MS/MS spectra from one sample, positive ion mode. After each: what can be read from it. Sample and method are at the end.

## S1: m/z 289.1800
(88.0758 | 27)
(90.9767 | 18)
(95.0856 | 10) C7H11+
(107.0851 | 9) C8H11+
(119.0854 | 10) C9H11+
(145.1014 | 13) C11H13+
(151.0756 | 11) C9H11O2+
(159.1168 | 10) C12H15+
(171.1164 | 11) C13H15+
(185.1328 | 10) C14H17+
(187.1119 | 23) C13H15O+
(228.2044 | 15)
(229.1591 | 15) C16H21O+ (loss of C2H4O2)
(243.1381 | 9) C16H19O2+ (loss of C2H6O)
(243.1750 | 16) C17H23O+ (loss of CH2O2)
(271.1338 | 11)
(271.1694 | 41) C18H23O2+ (loss of H2O)
(289.1794 | 100) C18H25O3+ (precursor)
Annotation: Composition C18H25O3+; not identified further. Retention 9.2 min.

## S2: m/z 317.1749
(81.0702 | 8) C6H9+
(95.0492 | 9) C6H7O+
(107.0855 | 8) C8H11+
(109.0651 | 8) C7H9O+
(111.0441 | 7) C6H7O2+
(133.1012 | 7) C10H13+
(137.0598 | 13) C8H9O2+
(155.0706 | 12) C8H11O3+
(157.1012 | 8) C12H13+
(159.0806 | 8) C11H11O+
(159.1168 | 7) C12H15+
(171.1167 | 9) C13H15+
(253.1588 | 8) C18H21O+ (loss of CH2O2 + H2O)
(257.1534 | 9) C17H21O2+ (loss of C2H4O2)
(271.1694 | 14) C18H23O2+ (loss of CH2O2)
(299.1643 | 19) C19H23O3+ (loss of H2O)
(299.2007 | 10)
(317.1739 | 100) C19H25O4+ (precursor)
Annotation: Composition C19H25O4+; not identified further. Retention 9.2 min.

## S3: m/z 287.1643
(83.0493 | 9) C5H7O+
(95.0857 | 12) C7H11+
(107.0857 | 11) C8H11+
(119.0852 | 9) C9H11+
(145.1014 | 12) C11H13+
(149.0601 | 22) C9H9O2+
(149.0961 | 8) C10H13O+
(157.1016 | 12) C12H13+
(159.1171 | 14) C12H15+
(171.1172 | 9) C13H15+
(185.0962 | 9) C13H13O+
(185.1328 | 10) C14H17+
(199.1129 | 9) C14H15O+ (loss of C4H8O2)
(199.1484 | 9) C15H19+ (loss of C3H4O3)
(227.1429 | 17) C16H19O+ (loss of C2H4O2)
(241.1590 | 16) C17H21O+ (loss of CH2O2)
(269.1538 | 24) C18H21O2+ (loss of H2O)
(287.1634 | 100) C18H23O3+ (precursor)
Annotation: Composition C18H23O3+; not identified further. Retention 9.2 min.

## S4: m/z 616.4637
(76.0221 | 2)
(81.0701 | 3)
(97.0649 | 5) C6H9O+
(99.0806 | 6) C6H11O+
(101.0962 | 7) C6H13O+
(115.0755 | 19) C6H11O2+
(117.0911 | 100) C6H13O2+
(121.1010 | 2)
(133.1008 | 2)
(167.1481 | 2)
(175.1331 | 40) C9H19O3+
(179.1057 | 3)
(233.1758 | 12) C12H25O4+
(291.2163 | 4) C15H31O5+
(341.0235 | 2)
Annotation: [M+NH4]+ of C30H62O11: PPG (10), CC(O)COC(C)COC(C)COC(C)COC(C)COC(C)COC(C)COC(C)COC(C)COC(C)CO, or an isomer much like it. Retention 9.2 min.
Chance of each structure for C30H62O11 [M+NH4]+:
- 0.48 PPG (10), CC(O)COC(C)COC(C)COC(C)COC(C)COC(C)COC(C)COC(C)COC(C)COC(C)CO
- 0.10 CC(O)COC(C)COC(C)COC(C)COC(C)COCC(C)OCC(C)OCC(C)OCC(C)OCC(C)O
- 0.42 something else

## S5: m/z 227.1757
(83.0857 | 4) C6H11+
(90.9767 | 14)
(100.1122 | 100) C6H14N+
(107.0856 | 1)
(109.0649 | 1)
(117.1388 | 1)
(121.1010 | 2)
(123.0805 | 4)
(139.0870 | 1)
(149.0963 | 2)
(169.0858 | 2)
(209.1652 | 31) C12H21N2O+ (loss of H2O)
(227.1757 | 44) C12H23N2O2+ (precursor)
Annotation: Composition C12H23N2O2+; not identified further. Retention 9.2 min.

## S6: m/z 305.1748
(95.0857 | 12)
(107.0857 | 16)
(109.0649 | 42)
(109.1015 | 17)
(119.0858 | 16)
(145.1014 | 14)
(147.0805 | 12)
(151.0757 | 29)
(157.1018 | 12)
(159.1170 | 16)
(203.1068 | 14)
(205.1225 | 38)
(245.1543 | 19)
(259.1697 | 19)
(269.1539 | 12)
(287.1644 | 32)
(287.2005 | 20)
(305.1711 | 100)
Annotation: Not annotated. Retention 9.2 min.

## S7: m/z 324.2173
(95.0856 | 7) C7H11+
(97.0649 | 10) C6H9O+
(109.0649 | 6) C7H9O+
(113.0962 | 19) C7H13O+
(151.0755 | 11) C9H11O2+
(151.1117 | 4)
(155.1068 | 100) C9H15O2+
(163.1122 | 3)
(173.0963 | 3)
(189.1277 | 3)
(205.1226 | 8) C13H17O2+
(231.1383 | 13) C15H19O2+ (loss of C3H11NO2)
(233.1539 | 15) C15H21O2+ (loss of C3H9NO2)
(249.1488 | 14) C15H21O3+ (loss of C3H9NO)
(261.1847 | 2)
(271.1702 | 3)
(289.1799 | 6) C18H25O3+ (loss of H2O + NH3)
(307.1905 | 10) C18H27O4+ (loss of NH3)
Annotation: Composition C18H30NO4+; not identified further. Retention 9.2 min.

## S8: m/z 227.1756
(83.0857 | 5) C6H11+
(90.9767 | 19)
(95.0855 | 1)
(100.1122 | 100) C6H14N+
(107.0857 | 1)
(109.0647 | 3)
(117.1385 | 2)
(121.1014 | 2)
(123.0804 | 5)
(139.0867 | 2)
(149.0962 | 2)
(158.9644 | 2)
(163.1119 | 1)
(167.1068 | 1)
(169.0864 | 2)
(191.1066 | 1)
(209.1651 | 31) C12H21N2O+ (loss of H2O)
(227.1757 | 47) C12H23N2O2+ (precursor)
Annotation: Composition C12H23N2O2+; not identified further. Retention 9.3 min.

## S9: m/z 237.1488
(83.0858 | 8) C6H11+
(85.0286 | 10) C4H5O2+
(95.0855 | 4) C7H11+
(107.0856 | 4)
(109.0650 | 3)
(109.1013 | 4)
(113.0234 | 100) C5H5O3+
(121.1012 | 19)
(125.1327 | 13) C9H17+
(137.0598 | 4) C8H9O2+
(137.0963 | 5) C9H13O+
(159.1171 | 6) C12H15+ (loss of C2H6O3)
(173.1327 | 8) C13H17+ (loss of CH2O2 + H2O)
(177.1274 | 4) C12H17O+ (loss of C2H4O2)
(179.1070 | 6) C11H15O2+ (loss of C3H6O)
(201.1272 | 5) C14H17O+ (loss of 2 H2O)
(219.1383 | 13) C14H19O2+ (loss of H2O)
(237.1483 | 20) C14H21O3+ (precursor)
Annotation: Composition C14H21O3+; not identified further. Retention 9.3 min.

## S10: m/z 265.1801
(119.0856 | 9) C9H11+
(133.1013 | 9) C10H13+
(145.1012 | 19) C11H13+
(149.0962 | 10) C10H13O+
(159.1170 | 20) C12H15+
(163.1119 | 12) C11H15O+
(173.1327 | 9) C13H17+ (loss of C3H8O3)
(178.0989 | 14) C11H14O2+•
(179.1067 | 14) C11H15O2+ (loss of C5H10O)
(187.1119 | 10) C13H15O+ (loss of C3H10O2)
(189.1275 | 19) C13H17O+ (loss of C3H8O2)
(191.1068 | 12) C12H15O2+ (loss of C4H10O)
(201.1638 | 21) C15H21+ (loss of CH2O2 + H2O)
(211.1482 | 15) C16H19+ (loss of 3 H2O)
(219.1746 | 60) C15H23O+ (loss of CH2O2)
(229.1590 | 51) C16H21O+ (loss of 2 H2O)
(247.1695 | 100) C16H23O2+ (loss of H2O)
(265.1796 | 12) C16H25O3+ (precursor)
Annotation: Likely formula C16H24O3 ([M+H]+, ion C16H25O3+). Retention 9.4 min.

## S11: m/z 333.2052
(81.0700 | 5) C6H9+
(93.0699 | 6) C7H9+
(95.0856 | 6) C7H11+
(107.0857 | 7) C8H11+
(109.0649 | 5) C7H9O+
(119.0856 | 6) C9H11+
(121.1012 | 6)
(123.0805 | 5)
(133.1012 | 7) C10H13+
(135.0806 | 5) C9H11O+
(145.1009 | 6) C11H13+
(159.1172 | 6) C12H15+
(171.1167 | 6) C13H15+
(273.1837 | 5)
(287.2006 | 6) C19H27O2+ (loss of CH2O2)
(297.1847 | 8) C20H25O2+ (loss of 2 H2O)
(315.1952 | 14) C20H27O3+ (loss of H2O)
(333.2042 | 100) C20H29O4+ (precursor)
Annotation: Level 3: related to the [M+H-2H2O]+ ion of a known compound, CC1CCC2(CO)C(C(=O)O)=CCCC2C1(C)CCC(CO)CCO, with +O -H2 (+13.9793 Da). That gives C20H29O4+. The link is tentative. Retention 9.4 min.

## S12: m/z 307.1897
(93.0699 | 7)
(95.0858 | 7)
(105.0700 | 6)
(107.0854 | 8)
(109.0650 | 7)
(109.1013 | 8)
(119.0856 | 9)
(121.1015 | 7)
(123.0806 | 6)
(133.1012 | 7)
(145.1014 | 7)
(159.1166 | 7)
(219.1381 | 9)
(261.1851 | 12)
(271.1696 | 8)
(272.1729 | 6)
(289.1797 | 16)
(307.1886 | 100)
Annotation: Not annotated. Retention 9.4 min.

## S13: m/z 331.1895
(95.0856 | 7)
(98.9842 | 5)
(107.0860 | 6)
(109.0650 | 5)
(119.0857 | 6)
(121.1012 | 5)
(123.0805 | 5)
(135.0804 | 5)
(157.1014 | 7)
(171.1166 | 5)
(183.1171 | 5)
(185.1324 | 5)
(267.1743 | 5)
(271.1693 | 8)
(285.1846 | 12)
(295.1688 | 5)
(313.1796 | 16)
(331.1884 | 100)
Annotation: Not annotated. Retention 9.4 min.

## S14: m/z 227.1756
(81.0701 | 3)
(83.0857 | 6) C6H11+
(90.9767 | 27)
(93.0699 | 3)
(95.0857 | 2)
(100.1122 | 100) C6H14N+
(107.0856 | 9) C8H11+
(109.0649 | 3)
(109.1015 | 2)
(121.1013 | 4)
(123.0805 | 4)
(151.1120 | 4)
(163.1483 | 12)
(173.1325 | 3)
(181.1582 | 3)
(191.1431 | 11)
(209.1672 | 26)
(227.1759 | 40) C12H23N2O2+ (precursor)
Annotation: Composition C12H23N2O2+; not identified further. Retention 9.4 min.

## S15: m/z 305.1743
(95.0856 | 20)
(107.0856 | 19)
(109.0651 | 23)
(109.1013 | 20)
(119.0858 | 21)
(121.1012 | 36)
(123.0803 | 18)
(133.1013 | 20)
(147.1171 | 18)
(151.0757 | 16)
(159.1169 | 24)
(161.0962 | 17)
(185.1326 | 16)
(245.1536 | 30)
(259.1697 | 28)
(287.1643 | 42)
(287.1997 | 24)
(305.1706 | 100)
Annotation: Unassigned. Retention 9.5 min.

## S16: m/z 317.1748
(81.0702 | 11) C6H9+
(95.0855 | 11) C7H11+
(105.0336 | 27) C7H5O+
(105.0701 | 9) C8H9+
(107.0855 | 12) C8H11+
(109.1014 | 11) C8H13+
(119.0856 | 9) C9H11+
(121.1013 | 11)
(133.1013 | 12) C10H13+
(145.1014 | 8) C11H13+
(157.1016 | 8) C12H13+
(159.1171 | 8) C12H15+
(171.1173 | 9) C13H15+
(239.1438 | 8) C17H19O+ (loss of C2H6O3)
(271.1693 | 17) C18H23O2+ (loss of CH2O2)
(299.1643 | 21) C19H23O3+ (loss of H2O)
(299.2009 | 15)
(317.1734 | 100) C19H25O4+ (precursor)
Annotation: Composition C19H25O4+; not identified further. Retention 9.5 min.

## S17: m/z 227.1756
(81.0701 | 2)
(83.0857 | 6) C6H11+
(90.9768 | 29)
(93.0700 | 2)
(95.0857 | 2)
(97.1015 | 2)
(100.1122 | 100) C6H14N+
(107.0857 | 2)
(109.0650 | 2)
(121.1013 | 3)
(123.0805 | 5)
(135.1168 | 2)
(149.1329 | 2)
(158.9646 | 2)
(169.0867 | 2)
(191.1797 | 2)
(209.1652 | 30) C12H21N2O+ (loss of H2O)
(227.1757 | 44) C12H23N2O2+ (precursor)
Annotation: Composition C12H23N2O2+; not identified further. Retention 9.5 min.

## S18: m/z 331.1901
(81.0703 | 7) C6H9+
(95.0856 | 9) C7H11+
(107.0858 | 9) C8H11+
(109.0651 | 6) C7H9O+
(109.1013 | 9) C8H13+
(119.0857 | 11) C9H11+
(121.1014 | 6)
(123.0803 | 8)
(133.1008 | 6) C10H13+
(151.0754 | 6) C9H11O2+
(171.1170 | 7) C13H15+
(271.1696 | 6) C18H23O2+ (loss of C2H4O2)
(285.1848 | 12) C19H25O2+ (loss of CH2O2)
(295.1693 | 6) C20H23O2+ (loss of 2 H2O)
(296.2299 | 10)
(313.1796 | 16) C20H25O3+ (loss of H2O)
(314.1830 | 12)
(331.1888 | 100) C20H27O4+ (precursor)
Annotation: Composition C20H27O4+; not identified further. Retention 9.5 min.

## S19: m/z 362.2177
(85.0650 | 31) C5H9O+
(93.0701 | 25) C7H9+
(95.0492 | 24) C6H7O+
(95.0855 | 36) C7H11+
(97.0650 | 100) C6H9O+
(99.0442 | 97) C5H7O2+
(101.0599 | 74) C5H9O2+
(102.0913 | 30)
(107.0855 | 26) C8H11+
(109.0649 | 38) C7H9O+
(109.1012 | 21) C8H13+
(111.0444 | 30) C6H7O2+
(111.0805 | 48) C7H11O+
(113.0598 | 75) C6H9O2+
(115.0756 | 31) C6H11O2+
(120.1021 | 61)
(123.0808 | 38)
(345.2072 | 36)
Annotation: Composition C17H32NO7+; not identified further. Retention 9.6 min.

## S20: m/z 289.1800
(81.0703 | 12) C6H9+
(95.0856 | 22) C7H11+
(97.0648 | 12) C6H9O+
(107.0856 | 19) C8H11+
(109.1014 | 17) C8H13+
(119.0855 | 14) C9H11+
(121.1014 | 13)
(133.1013 | 24) C10H13+
(145.1015 | 13) C11H13+
(159.1171 | 17) C12H15+
(171.1171 | 16) C13H15+
(173.0965 | 13) C12H13O+
(173.1328 | 23) C13H17+
(185.1328 | 14) C14H17+
(229.1589 | 21) C16H21O+ (loss of C2H4O2)
(243.1748 | 25) C17H23O+ (loss of CH2O2)
(271.1691 | 44) C18H23O2+ (loss of H2O)
(289.1790 | 100) C18H25O3+ (precursor)
Annotation: Composition C18H25O3+; not identified further. Retention 9.6 min.

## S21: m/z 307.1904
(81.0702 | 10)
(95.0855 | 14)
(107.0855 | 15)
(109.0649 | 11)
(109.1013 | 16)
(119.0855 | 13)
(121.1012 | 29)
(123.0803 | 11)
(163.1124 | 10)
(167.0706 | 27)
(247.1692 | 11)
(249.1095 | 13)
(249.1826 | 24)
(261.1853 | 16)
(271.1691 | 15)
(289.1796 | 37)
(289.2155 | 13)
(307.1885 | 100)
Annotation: Unassigned. Retention 9.6 min.

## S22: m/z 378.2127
(83.0493 | 24) C5H7O+
(85.0652 | 39) C5H9O+
(95.0494 | 25) C6H7O+
(95.0856 | 40) C7H11+
(97.0649 | 90) C6H9O+
(99.0442 | 100) C5H7O2+
(101.0598 | 38) C5H9O2+
(107.0856 | 27) C8H11+
(109.0648 | 24) C7H9O+
(111.0806 | 44) C7H11O+
(113.0598 | 32) C6H9O2+
(115.0756 | 43) C6H11O2+
(123.0805 | 38)
(135.1169 | 22) C10H15+
(141.0909 | 37) C8H13O2+
(160.1122 | 23) C11H14N+
(228.1742 | 40) C16H22N+
(361.2000 | 30)
Annotation: Composition C17H32NO8+; not identified further. Retention 9.7 min.

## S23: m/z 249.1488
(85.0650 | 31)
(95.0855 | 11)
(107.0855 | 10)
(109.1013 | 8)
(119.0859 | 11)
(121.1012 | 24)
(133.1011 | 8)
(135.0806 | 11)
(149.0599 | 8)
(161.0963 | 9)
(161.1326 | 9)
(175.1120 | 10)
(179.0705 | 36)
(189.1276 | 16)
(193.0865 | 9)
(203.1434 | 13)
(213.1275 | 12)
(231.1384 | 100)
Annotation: Unknown. Retention 9.8 min.

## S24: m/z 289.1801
(107.0853 | 9) C8H11+
(119.0854 | 9) C9H11+
(121.1013 | 8)
(123.0805 | 8)
(145.1013 | 9) C11H13+
(165.0915 | 11) C10H13O2+
(171.1170 | 14) C13H15+
(173.0963 | 10) C12H13O+
(185.1328 | 8) C14H17+
(187.1123 | 9) C13H15O+
(189.1277 | 15) C13H17O+
(195.1169 | 11) C15H15+ (loss of C3H10O3)
(211.1489 | 9) C16H19+ (loss of C2H6O3)
(229.1589 | 16) C16H21O+ (loss of C2H4O2)
(231.1380 | 10) C15H19O2+ (loss of C3H6O)
(243.1746 | 12) C17H23O+ (loss of CH2O2)
(271.1696 | 31) C18H23O2+ (loss of H2O)
(289.1795 | 100) C18H25O3+ (precursor)
Annotation: Composition C18H25O3+; not identified further. Retention 9.8 min.

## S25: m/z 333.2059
(81.0702 | 6) C6H9+
(93.0701 | 6) C7H9+
(95.0856 | 8) C7H11+
(105.0337 | 15) C7H5O+
(107.0856 | 12) C8H11+
(109.0649 | 5) C7H9O+
(109.1013 | 7) C8H13+
(119.0859 | 8) C9H11+
(121.1014 | 6)
(123.0801 | 6)
(133.1011 | 6) C10H13+
(135.0801 | 7) C9H11O+
(153.0910 | 5)
(287.1996 | 10)
(297.1846 | 6) C20H25O2+ (loss of 2 H2O)
(314.9836 | 6)
(315.1954 | 22) C20H27O3+ (loss of H2O)
(333.2041 | 100) C20H29O4+ (precursor)
Annotation: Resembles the [M+H-2H2O]+ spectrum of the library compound (CC1CCC2(CO)C(C(=O)O)=CCCC2C1(C)CCC(CO)CCO, m/z 319.2268); the precursor differs by +O -H2. That gives C20H29O4+. The link is tentative. Retention 9.8 min.

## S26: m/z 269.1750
(95.0856 | 11) C7H11+
(107.0857 | 9) C8H11+
(109.1013 | 24) C8H13+
(121.1012 | 7)
(123.0416 | 7)
(123.0804 | 10)
(123.1169 | 7) C9H15+
(125.0964 | 7) C8H13O+
(135.0806 | 13) C9H11O+
(137.0960 | 11) C9H13O+
(139.0753 | 12) C8H11O2+
(149.1326 | 12) C11H17+
(151.1482 | 12) C11H19+
(167.1429 | 8) C11H19O+
(191.1438 | 7) C13H19O+ (loss of C2H6O3)
(193.1591 | 8) C13H21O+ (loss of C2H4O3)
(195.1381 | 100) C12H19O2+ (loss of C3H6O2)
(269.1761 | 12) C15H25O4+ (precursor)
Annotation: Likely formula C15H24O4 ([M+H]+, ion C15H25O4+). Retention 9.8 min.

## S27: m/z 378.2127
(81.0702 | 17) C6H9+
(83.0494 | 21) C5H7O+
(85.0649 | 31) C5H9O+
(93.0699 | 15) C7H9+
(95.0491 | 20) C6H7O+
(95.0855 | 29) C7H11+
(97.0649 | 81) C6H9O+
(99.0441 | 100) C5H7O2+
(101.0598 | 24) C5H9O2+
(109.0650 | 19) C7H9O+
(111.0805 | 34) C7H11O+
(113.0598 | 33) C6H9O2+
(115.0756 | 26) C6H11O2+
(121.1013 | 14)
(123.0806 | 33)
(131.0705 | 17) C6H11O3+
(137.0964 | 16) C9H13O+
(141.0910 | 15) C8H13O2+
Annotation: Composition C17H32NO8+; not identified further. Retention 9.8 min.
Chance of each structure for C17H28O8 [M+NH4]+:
- 0.25 C(OCC(COCC1CO1)(COCC1CO1)COCC1CO1)C1CO1
- 0.75 something else

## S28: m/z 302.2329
(81.0702 | 27) C6H9+
(85.0650 | 39) C5H9O+
(95.0492 | 21) C6H7O+
(95.0856 | 29) C7H11+
(97.0649 | 4)
(99.0440 | 4)
(101.0598 | 4)
(113.0598 | 100) C6H9O2+
(121.1016 | 3)
(123.0807 | 4)
(131.0704 | 74) C6H11O3+
(137.1326 | 14) C10H17+
(155.1432 | 7) C10H19O+
(167.1069 | 4)
(261.1263 | 4)
(267.1960 | 8) C16H27O3+ (loss of H2O + NH3)
(284.2947 | 3)
(285.2064 | 14) C16H29O4+ (loss of NH3)
Annotation: Composition C16H32NO4+; not identified further. Retention 9.9 min.

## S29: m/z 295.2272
(81.0702 | 26) C6H9+
(90.9768 | 30)
(93.0700 | 21) C7H9+
(95.0493 | 36) C6H7O+
(95.0856 | 37) C7H11+
(97.0649 | 24) C6H9O+
(107.0856 | 26) C8H11+
(109.1012 | 27) C8H13+
(121.1013 | 31)
(123.0417 | 30)
(123.0805 | 22)
(125.0962 | 100) C8H13O+
(135.1168 | 22) C10H15+
(179.0681 | 27)
(195.0996 | 27)
(237.1099 | 72)
(277.2164 | 80) C18H29O2+ (loss of H2O)
(295.2256 | 73) C18H31O3+ (precursor)
Annotation: Composition C18H31O3+; not identified further. Retention 9.9 min.

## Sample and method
Source given for the study: environmental samples
Acquired on: Q Exactive
Material: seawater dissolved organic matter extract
Setting: dark incubation experiment
Extract: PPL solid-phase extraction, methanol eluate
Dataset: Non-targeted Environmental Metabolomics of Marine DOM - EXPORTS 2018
